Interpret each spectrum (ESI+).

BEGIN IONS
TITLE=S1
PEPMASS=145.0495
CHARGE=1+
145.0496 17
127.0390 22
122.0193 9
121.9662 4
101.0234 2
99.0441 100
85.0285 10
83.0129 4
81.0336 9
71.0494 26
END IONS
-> Ion formula C6H9O4+; adduct and structure open. Retention 145 s.
Annotated peaks: 145.0496 C6H9O4+ (precursor) | 127.0390 C6H7O3+ (H2O lost) | 99.0441 C5H7O2+ (CH2O2 lost) | 85.0285 C4H5O2+ (C2H4O2 lost) | 81.0336 C5H5O+ (CH2O2 + H2O lost) | 71.0494 C4H7O+ (C2H2O3 lost)

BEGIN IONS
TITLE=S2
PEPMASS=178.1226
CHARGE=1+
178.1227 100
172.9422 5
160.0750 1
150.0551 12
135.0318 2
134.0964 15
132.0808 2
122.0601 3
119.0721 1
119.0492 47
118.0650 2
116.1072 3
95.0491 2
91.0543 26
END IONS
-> Ion formula C11H16NO+; adduct and structure open. Retention 132 s.
Annotated peaks: 178.1227 C11H16NO+ (precursor) | 134.0964 C9H12N+ (C2H4O lost) | 122.0601 C7H8NO+ (C4H8 lost) | 119.0492 C8H7O+ (C3H9N lost) | 118.0650 C8H8N+ (C3H8O lost) | 91.0543 C7H7+ (C4H9NO lost)

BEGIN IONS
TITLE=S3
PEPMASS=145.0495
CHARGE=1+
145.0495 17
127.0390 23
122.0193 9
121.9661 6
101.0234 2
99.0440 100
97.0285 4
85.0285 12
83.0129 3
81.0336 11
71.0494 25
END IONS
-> Ion formula C6H9O4+; adduct and structure open. Possibly formed in the source. Retention 136 s.
Annotated peaks: 145.0495 C6H9O4+ (precursor) | 127.0390 C6H7O3+ (H2O lost) | 99.0440 C5H7O2+ (CH2O2 lost) | 85.0285 C4H5O2+ (C2H4O2 lost) | 81.0336 C5H5O+ (CH2O2 + H2O lost) | 71.0494 C4H7O+ (C2H2O3 lost)

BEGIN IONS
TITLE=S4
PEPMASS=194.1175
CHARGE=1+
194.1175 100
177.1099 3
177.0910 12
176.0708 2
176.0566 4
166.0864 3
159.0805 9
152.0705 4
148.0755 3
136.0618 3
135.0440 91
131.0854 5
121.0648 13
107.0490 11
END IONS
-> Ion formula C11H16NO2+; adduct and structure open. Retention 140 s.
Annotated peaks: 194.1175 C11H16NO2+ (precursor) | 177.0910 C11H13O2+ (NH3 lost) | 159.0805 C11H11O+ (H2O + NH3 lost) | 152.0705 C8H10NO2+ (C3H6 lost) | 135.0440 C8H7O2+ (C3H9N lost) | 131.0854 C10H11+ (CH5NO2 lost) | 121.0648 C8H9O+ (C3H7NO lost) | 107.0490 C7H7O+ (C4H9NO lost)

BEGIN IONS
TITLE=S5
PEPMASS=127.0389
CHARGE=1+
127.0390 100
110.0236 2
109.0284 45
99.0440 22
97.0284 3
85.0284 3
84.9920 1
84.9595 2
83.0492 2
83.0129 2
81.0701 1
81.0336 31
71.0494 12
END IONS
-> Level 3: related to the [M+H]+ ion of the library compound, Cc1cc(O)c(C)o1, with +O -H2 (+13.9793 Da). So [M+H]+ of C6H6O3. Most simply CH2 oxidized to a carbonyl, position undetermined. The scaffold is a hypothesis. Co-elutes with S3, which gives this ion as a fragment: possibly formed in the source. Retention 136 s.
Annotated peaks: 127.0390 C6H7O3+ (precursor) | 109.0284 C6H5O2+ (H2O lost) | 99.0440 C5H7O2+ (CO lost) | 85.0284 C4H5O2+ (C2H2O lost) | 84.9920 C3HO3+ (C3H6 lost) | 83.0129 C4H3O2+ (C2H4O lost) | 81.0336 C5H5O+ (CH2O2 lost) | 71.0494 C4H7O+ (C2O2 lost)

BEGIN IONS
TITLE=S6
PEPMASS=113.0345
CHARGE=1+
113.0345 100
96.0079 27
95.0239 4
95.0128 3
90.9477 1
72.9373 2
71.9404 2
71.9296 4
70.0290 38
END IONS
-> Neutral formula C4H4N2O2 ([M+H]+); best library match Uracil, SMILES O=c1cc[nH]c(=O)[nH]1. Belongs to Diazines. Retention 136 s.
Annotated peaks: 113.0345 C4H5N2O2+ (precursor) | 96.0079 C4H2NO2+ (NH3 lost) | 95.0239 C4H3N2O+ (H2O lost) | 70.0290 C3H4NO+ (HNCO lost)

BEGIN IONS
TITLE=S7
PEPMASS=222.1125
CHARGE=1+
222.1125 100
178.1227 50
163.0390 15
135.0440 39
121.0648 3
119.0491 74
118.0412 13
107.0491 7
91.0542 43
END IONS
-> Ion formula C12H16NO3+; adduct and structure open. Retention 136 s.
Annotated peaks: 222.1125 C12H16NO3+ (precursor) | 178.1227 C11H16NO+ (CO2 lost) | 163.0390 C9H7O3+ (C3H9N lost) | 135.0440 C8H7O2+ (C4H9NO lost) | 119.0491 C8H7O+ | 118.0412 C8H6O+• | 107.0491 C7H7O+ | 91.0542 C7H7+

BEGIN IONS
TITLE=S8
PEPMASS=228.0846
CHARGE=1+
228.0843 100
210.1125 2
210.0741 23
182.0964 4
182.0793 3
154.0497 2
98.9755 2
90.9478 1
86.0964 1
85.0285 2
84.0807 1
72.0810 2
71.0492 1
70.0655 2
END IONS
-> C8H15NNaO5+; most likely C8H15NO5 as [M+Na]+. No structure assigned. Retention 145 s.
Annotated peaks: 228.0843 C8H15NNaO5+ (precursor) | 210.0741 C8H13NNaO4+ (H2O lost) | 182.0793 C7H13NNaO3+ (CH2O2 lost) | 154.0497 C7H8NO3+ (CH7NaO2 lost) | 86.0964 C5H12N+ | 85.0285 C4H5O2+ | 84.0807 C5H10N+ | 72.0810 C4H10N+ | 71.0492 C4H7O+ | 70.0655 C4H8N+

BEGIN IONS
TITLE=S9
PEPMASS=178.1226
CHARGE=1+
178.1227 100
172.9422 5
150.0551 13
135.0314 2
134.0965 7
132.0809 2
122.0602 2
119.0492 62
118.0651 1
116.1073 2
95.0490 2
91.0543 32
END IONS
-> Ion formula C11H16NO+; adduct and structure open. Retention 141 s.
Annotated peaks: 178.1227 C11H16NO+ (precursor) | 134.0965 C9H12N+ (C2H4O lost) | 119.0492 C8H7O+ (C3H9N lost) | 91.0543 C7H7+ (C4H9NO lost)

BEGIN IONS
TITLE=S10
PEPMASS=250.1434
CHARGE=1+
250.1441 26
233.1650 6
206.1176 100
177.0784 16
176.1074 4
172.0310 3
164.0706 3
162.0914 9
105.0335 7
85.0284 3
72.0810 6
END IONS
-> Ion formula C14H20NO3+; adduct and structure open. Retention 133 s.
Annotated peaks: 250.1441 C14H20NO3+ (precursor) | 206.1176 C12H16NO2+ (C2H4O lost) | 177.0784 C10H11NO2+• | 162.0914 C10H12NO+ (C4H8O2 lost) | 105.0335 C7H5O+ | 72.0810 C4H10N+

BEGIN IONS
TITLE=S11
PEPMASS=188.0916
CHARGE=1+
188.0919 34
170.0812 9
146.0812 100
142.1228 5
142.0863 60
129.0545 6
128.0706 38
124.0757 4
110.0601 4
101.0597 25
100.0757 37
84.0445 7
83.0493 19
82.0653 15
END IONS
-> C8H14NO4+; most likely C8H13NO4 as [M+H]+. No structure assigned. Retention 141 s.
Structure candidates for C8H13NO4 [M+H]+, most likely first: 5-(acetamidomethyl)oxolane-2-carboxylic acid, CC(=O)NCC1CCC(C(=O)O)O1: 0.09 | 6-acetamido-2-oxohexanoic acid, CC(=O)NCCCCC(=O)C(=O)O: 0.04 | something else: 0.87
Annotated peaks: 188.0919 C8H14NO4+ (precursor) | 170.0812 C8H12NO3+ (H2O lost) | 146.0812 C6H12NO3+ (C2H2O lost) | 142.0863 C7H12NO2+ (CH2O2 lost) | 129.0545 C6H9O3+ (C2H5NO lost) | 128.0706 C6H10NO2+ (C2H4O2 lost) | 110.0601 C6H8NO+ (C2H6O3 lost) | 101.0597 C5H9O2+ (C3H5NO2 lost) | 100.0757 C5H10NO+ (C3H4O3 lost) | 84.0445 C4H6NO+ | 83.0493 C5H7O+ | 82.0653 C5H8N+

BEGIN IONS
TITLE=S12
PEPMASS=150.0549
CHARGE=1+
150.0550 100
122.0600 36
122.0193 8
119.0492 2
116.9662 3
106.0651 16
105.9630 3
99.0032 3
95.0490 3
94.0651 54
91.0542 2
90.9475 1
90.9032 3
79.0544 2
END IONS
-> Ion formula C8H8NO2+; adduct and structure open. Likely class: Pyridines and derivatives. Retention 138 s.
Annotated peaks: 150.0550 C8H8NO2+ (precursor) | 122.0600 C7H8NO+ (CO lost) | 106.0651 C7H8N+ (CO2 lost) | 95.0490 C6H7O+ (C2HNO lost) | 94.0651 C6H8N+ (C2O2 lost)

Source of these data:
Organism: Solanum lycopersicum
MS platform: Q Exactive
Material: Leaves
Method: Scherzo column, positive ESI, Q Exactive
Extract: methanol-water (1:1)
Dataset: Tomato Endophyte Positive Mode
MassIVE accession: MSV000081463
